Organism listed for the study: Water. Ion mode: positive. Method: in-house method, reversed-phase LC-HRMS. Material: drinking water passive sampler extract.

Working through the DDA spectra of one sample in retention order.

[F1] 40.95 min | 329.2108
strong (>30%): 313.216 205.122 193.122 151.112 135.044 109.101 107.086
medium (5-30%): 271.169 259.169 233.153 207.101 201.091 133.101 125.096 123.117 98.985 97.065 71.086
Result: Ion formula C21H29O3+; adduct and structure open.
Assigned peaks: 71.086 C5H11+; 97.065 C6H9O+; 107.086 C8H11+; 109.101 C8H13+; 123.117 C9H15+; 125.096 C8H13O+; 133.101 C10H13+ (C11H16O3 lost); 135.044 C8H7O2+ (C13H22O lost); 151.112 C10H15O+ (C11H14O2 lost); 193.122 C12H17O2+ (C9H12O lost); 201.091 C13H13O2+ (C8H16O lost); 205.122 C13H17O2+ (C8H12O lost); 207.101 C12H15O3+ (C9H14 lost); 233.153 C15H21O2+ (C6H8O lost); 259.169 C17H23O2+ (C4H6O lost); 271.169 C18H23O2+ (C3H6O lost)

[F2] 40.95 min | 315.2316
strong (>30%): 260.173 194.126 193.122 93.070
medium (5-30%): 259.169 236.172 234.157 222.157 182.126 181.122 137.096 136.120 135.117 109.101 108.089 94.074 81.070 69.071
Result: C21H31O2+; most likely C21H30O2 as [M+H]+. No structure assigned.
Ranked candidates for C21H30O2 [M+H]+: delta9-Tetrahydrocannabinol, CCCCCc1cc(O)c2c(c1)OC(C)(C)C1CCC(C)=CC21 (20%); Cannabidiol, C=C(C)C1CCC(C)=CC1c1c(O)cc(CCCCC)cc1O (19%); Isotetrahydrocannabinol, C=C(C)C1CCC2(C)CC1c1c(O)cc(CCCCC)cc1O2 (4%); C=C(C)C1CCC=C(C)C1c1c(O)cc(CCCCC)cc1O (4%); CC=CC1CCC(C)=CC1c1c(O)cc(CCCCC)cc1O (4%); none of these (49%)
Assigned peaks: 69.071 C5H9+; 81.070 C6H9+; 93.070 C7H9+; 109.101 C8H13+; 135.117 C10H15+ (C11H16O2 lost); 137.096 C9H13O+ (C12H18O lost); 181.122 C11H17O2+ (C10H14 lost); 193.122 C12H17O2+ (C9H14 lost); 259.169 C17H23O2+ (C4H8 lost)

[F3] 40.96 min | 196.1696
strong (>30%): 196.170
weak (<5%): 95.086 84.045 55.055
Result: Ion formula C12H22NO+; adduct and structure open.
Assigned peaks: 55.055 C4H7+ (C8H15NO lost); 84.045 C4H6NO+ (C8H16 lost); 95.086 C7H11+ (C5H11NO lost); 196.170 C12H22NO+ precursor
